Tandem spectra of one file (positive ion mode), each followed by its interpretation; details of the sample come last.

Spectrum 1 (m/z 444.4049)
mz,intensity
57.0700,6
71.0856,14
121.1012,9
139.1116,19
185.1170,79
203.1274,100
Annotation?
Ion C26H54NO4+, likely [M+NH4]+ of C26H50O4; structure open. Likely class: Fatty Acyls. (p = 0.96). Observed at 2797 s.
Candidates for C26H50O4 [M+NH4]+, with the chance of each: bis (2ethylhexyl) sebacate, CCCCC(CC)COC(=O)CCCCCCCCC(=O)OCC(CC)CCCC (22%) | Dioctyl sebacate, CCCCCCCCOC(=O)CCCCCCCCC(=O)OCCCCCCCC (8%) | other (70%)
Fragment ions: 203.1274 C10H19O4+ | 185.1170 C10H17O3+ | 139.1116 C9H15O+ | 121.1012 C9H13+ | 71.0856 C5H11+ | 57.0700 C4H9+

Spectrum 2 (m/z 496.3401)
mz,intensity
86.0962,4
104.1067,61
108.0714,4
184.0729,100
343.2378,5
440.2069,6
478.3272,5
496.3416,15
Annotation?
Lipid: LPC 16:0 (C24H50NO7P, [M+H]+). The spectrum gives chain length, not branching or attachment site. Observed at 2797 s.
Fragment ions: 496.3416 C24H51NO7P+ precursor | 478.3272 C24H49NO6P+ (loss of H2O) | 184.0729 C5H15NO4P+ | 104.1067 C5H14NO+ | 86.0962 C5H12N+

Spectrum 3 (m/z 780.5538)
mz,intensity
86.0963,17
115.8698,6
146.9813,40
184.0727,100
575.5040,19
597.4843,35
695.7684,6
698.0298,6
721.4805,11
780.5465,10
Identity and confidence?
Composition C42H80NNaO8P+; not identified further. Likely class: Glycerophospholipids. (p = 0.99). Observed at 2797 s.
Fragment ions: 780.5465 C42H80NNaO8P+ precursor | 146.9813 C2H5NaO4P+ | 86.0963 C5H12N+

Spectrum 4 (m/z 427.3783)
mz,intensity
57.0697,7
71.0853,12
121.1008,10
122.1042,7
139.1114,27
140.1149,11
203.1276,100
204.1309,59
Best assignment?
Ion C26H51O4+, likely [M+H]+ of C26H50O4; structure open. Likely class: Fatty Acyls. (p = 0.99). Observed at 2799 s.
Candidates for C26H50O4 [M+H]+, with the chance of each: bis (2ethylhexyl) sebacate, CCCCC(CC)COC(=O)CCCCCCCCC(=O)OCC(CC)CCCC (30%) | Dioctyl sebacate, CCCCCCCCOC(=O)CCCCCCCCC(=O)OCCCCCCCC (18%) | bis(6-methylheptyl) decanedioate, CC(C)CCCCCOC(=O)CCCCCCCCC(=O)OCCCCCC(C)C (5%) | bis(2-ethylhexyl) 2-ethyloctanedioate, CCCCC(CC)COC(=O)CCCCCC(CC)C(=O)OCC(CC)CCCC (4%) | other (43%)
Fragment ions: 203.1276 C10H19O4+ | 139.1114 C9H15O+ | 121.1008 C9H13+ | 71.0853 C5H11+ | 57.0697 C4H9+

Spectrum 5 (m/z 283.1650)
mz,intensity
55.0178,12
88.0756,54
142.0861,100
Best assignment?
Ion formula probably C14H23N2O4+. (p = 0.74). Observed at 2801 s.
Fragment ions: 142.0861 C7H12NO2+ | 88.0756 C4H10NO+ | 55.0178 C3H3O+

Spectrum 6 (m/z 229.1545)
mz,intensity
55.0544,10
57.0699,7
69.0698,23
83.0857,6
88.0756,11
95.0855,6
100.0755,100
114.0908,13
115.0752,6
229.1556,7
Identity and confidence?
Ion formula probably C11H21N2O3+. (p = 0.81). Observed at 2801 s.
Fragment ions: 229.1556 C11H21N2O3+ precursor | 115.0752 C6H11O2+ | 114.0908 C6H12NO+ | 100.0755 C5H10NO+ | 95.0855 C7H11+ | 88.0756 C4H10NO+ | 83.0857 C6H11+ | 69.0698 C5H9+ | 57.0699 C4H9+ | 55.0544 C4H7+

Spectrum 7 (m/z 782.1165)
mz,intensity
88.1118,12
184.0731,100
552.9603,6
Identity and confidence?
Not annotated. Observed at 2802 s.

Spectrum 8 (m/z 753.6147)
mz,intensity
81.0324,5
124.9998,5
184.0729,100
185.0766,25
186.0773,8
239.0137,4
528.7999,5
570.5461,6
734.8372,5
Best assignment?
Unassigned. Observed at 2803 s.

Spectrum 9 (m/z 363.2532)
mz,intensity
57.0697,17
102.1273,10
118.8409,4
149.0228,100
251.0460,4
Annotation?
Ion C22H35O4+, likely [M+H]+ of C22H34O4; structure open. Likely class: Benzene and substituted derivatives. (p = 0.94). Observed at 2803 s.
Candidates for C22H34O4 [M+H]+, with the chance of each: Diheptyl phthalate, CCCCCCCOC(=O)c1ccccc1C(=O)OCCCCCCC (30%) | Diisoheptyl phthalate, CC(C)CCCCOC(=O)c1ccccc1C(=O)OCCCCC(C)C (10%) | 2-tetradecoxycarbonylbenzoic acid, CCCCCCCCCCCCCCOC(=O)c1ccccc1C(=O)O (4%) | 2-(12-methyltridecoxycarbonyl)benzoic acid, CC(C)CCCCCCCCCCCOC(=O)c1ccccc1C(=O)O (4%) | Hexyl octyl phthalate, CCCCCCCCOC(=O)c1ccccc1C(=O)OCCCCCC (4%) | other (48%)
Fragment ions: 149.0228 C8H5O3+ | 57.0697 C4H9+

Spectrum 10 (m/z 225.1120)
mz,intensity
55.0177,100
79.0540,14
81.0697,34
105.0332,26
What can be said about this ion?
Composition C12H17O4+; not identified further. (p = 0.99). Observed at 2805 s.
Fragment ions: 105.0332 C7H5O+ | 81.0697 C6H9+ | 79.0540 C6H7+ | 55.0177 C3H3O+

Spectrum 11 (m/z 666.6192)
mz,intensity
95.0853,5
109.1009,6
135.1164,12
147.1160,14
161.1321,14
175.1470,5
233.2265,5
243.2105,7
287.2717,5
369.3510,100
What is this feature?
CE 18:2, C45H76O2, [M+NH4]+; cholesteryl ester by its class-specific fragments. Observed at 2806 s.
Fragment ions: 369.3510 C27H45+ | 287.2717 C21H35+ | 243.2105 C18H27+ | 233.2265 C17H29+ | 175.1470 C13H19+ | 161.1321 C12H17+ | 147.1160 C11H15+ | 135.1164 C10H15+ | 109.1009 C8H13+ | 95.0853 C7H11+

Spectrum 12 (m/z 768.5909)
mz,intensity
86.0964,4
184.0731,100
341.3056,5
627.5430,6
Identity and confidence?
ether phosphatidylcholine; PC O-36:4; C44H82NO7P; [M+H]+. Observed at 2808 s.
Fragment ions: 184.0731 C5H15NO4P+ | 86.0964 C5H12N+

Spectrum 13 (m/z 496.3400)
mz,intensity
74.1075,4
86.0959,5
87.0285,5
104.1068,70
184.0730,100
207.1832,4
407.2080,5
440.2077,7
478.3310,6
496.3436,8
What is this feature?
lysophosphatidylcholine; LPC 16:0; C24H50NO7P; [M+H]+. Observed at 2809 s.
Fragment ions: 496.3436 C24H51NO7P+ precursor | 184.0730 C5H15NO4P+ | 104.1068 C5H14NO+ | 86.0959 C5H12N+

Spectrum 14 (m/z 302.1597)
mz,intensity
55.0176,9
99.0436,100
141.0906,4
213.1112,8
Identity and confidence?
Ion C14H24NO6+, likely [M+NH4]+ of C14H20O6; structure open. (p = 0.97). Observed at 2809 s.
Fragment ions: 213.1112 C11H17O4+ (loss of C3H7NO2) | 141.0906 C8H13O2+ | 99.0436 C5H7O2+ | 55.0176 C3H3O+

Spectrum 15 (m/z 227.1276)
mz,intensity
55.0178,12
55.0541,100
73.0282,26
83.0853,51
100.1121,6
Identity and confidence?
Ion C12H19O4+, likely [M+H]+ of C12H18O4; structure open. (p = 0.98). Observed at 2811 s.
Candidates for C12H18O4 [M+H]+, with the chance of each: 1,6-Bis(acryloyloxy)hexane, C=CC(=O)OCCCCCCOC(=O)C=C (49%) | (3-methyl-5-prop-2-enoyloxypentyl) prop-2-enoate, C=CC(=O)OCCC(C)CCOC(=O)C=C (7%) | 2-prop-2-enoyloxyhexyl prop-2-enoate, C=CC(=O)OCC(CCCC)OC(=O)C=C (4%) | 5-prop-2-enoyloxyhexyl prop-2-enoate, C=CC(=O)OCCCCC(C)OC(=O)C=C (4%) | other (36%)
Fragment ions: 83.0853 C6H11+ | 73.0282 C3H5O2+ | 55.0541 C4H7+ | 55.0178 C3H3O+

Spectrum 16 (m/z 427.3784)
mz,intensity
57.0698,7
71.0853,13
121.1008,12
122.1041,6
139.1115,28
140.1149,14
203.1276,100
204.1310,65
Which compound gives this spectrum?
Ion C26H51O4+, likely [M+H]+ of C26H50O4; structure open. Likely class: Fatty Acyls. (p = 0.99). Observed at 2812 s.
Candidates for C26H50O4 [M+H]+, with the chance of each: bis (2ethylhexyl) sebacate, CCCCC(CC)COC(=O)CCCCCCCCC(=O)OCC(CC)CCCC (30%) | Dioctyl sebacate, CCCCCCCCOC(=O)CCCCCCCCC(=O)OCCCCCCCC (18%) | bis(6-methylheptyl) decanedioate, CC(C)CCCCCOC(=O)CCCCCCCCC(=O)OCCCCCC(C)C (5%) | bis(2-ethylhexyl) 2-ethyloctanedioate, CCCCC(CC)COC(=O)CCCCCC(CC)C(=O)OCC(CC)CCCC (4%) | other (43%)
Fragment ions: 203.1276 C10H19O4+ | 139.1115 C9H15O+ | 121.1008 C9H13+ | 71.0853 C5H11+ | 57.0698 C4H9+

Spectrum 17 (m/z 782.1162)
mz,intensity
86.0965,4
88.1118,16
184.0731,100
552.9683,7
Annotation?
No confident match or formula. Observed at 2814 s.

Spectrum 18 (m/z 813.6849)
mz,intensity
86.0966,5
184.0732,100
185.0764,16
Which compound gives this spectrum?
Fragments are those of a sphingomyelin. Mass fits SM 42:2;O2, C47H93N2O6P, as [M+H]+. Observed at 2817 s.
Fragment ions: 184.0732 C5H15NO4P+ | 86.0966 C5H12N+

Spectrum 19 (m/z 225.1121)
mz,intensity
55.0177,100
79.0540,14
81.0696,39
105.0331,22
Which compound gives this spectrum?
Ion C12H17O4+, likely [M+H]+ of C12H16O4; structure open. (p = 0.93). Observed at 2818 s.
Candidates for C12H16O4 [M+H]+, with the chance of each: (2-prop-2-enoyloxycyclohexyl) prop-2-enoate, C=CC(=O)OC1CCCCC1OC(=O)C=C (10%) | (4-prop-2-enoyloxycyclohexyl) prop-2-enoate, C=CC(=O)OC1CCC(OC(=O)C=C)CC1 (8%) | (3-prop-2-enoyloxycyclohexyl) prop-2-enoate, C=CC(=O)OC1CCCC(OC(=O)C=C)C1 (3%) | other (79%)
Fragment ions: 105.0331 C7H5O+ | 81.0696 C6H9+ | 79.0540 C6H7+ | 55.0177 C3H3O+

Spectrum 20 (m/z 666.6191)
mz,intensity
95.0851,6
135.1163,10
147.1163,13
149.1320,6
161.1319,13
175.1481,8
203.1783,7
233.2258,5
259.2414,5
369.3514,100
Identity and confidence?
Lipid: CE 18:2 (C45H76O2, [M+NH4]+). Double-bond position and branching are not determined. Observed at 2819 s.
Fragment ions: 369.3514 C27H45+ | 259.2414 C19H31+ | 233.2258 C17H29+ | 203.1783 C15H23+ | 175.1481 C13H19+ | 161.1319 C12H17+ | 149.1320 C11H17+ | 147.1163 C11H15+ | 135.1163 C10H15+ | 95.0851 C7H11+

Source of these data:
Organism or sample type: Homo sapiens
Instrument: Orbitrap Eclipse
Preparation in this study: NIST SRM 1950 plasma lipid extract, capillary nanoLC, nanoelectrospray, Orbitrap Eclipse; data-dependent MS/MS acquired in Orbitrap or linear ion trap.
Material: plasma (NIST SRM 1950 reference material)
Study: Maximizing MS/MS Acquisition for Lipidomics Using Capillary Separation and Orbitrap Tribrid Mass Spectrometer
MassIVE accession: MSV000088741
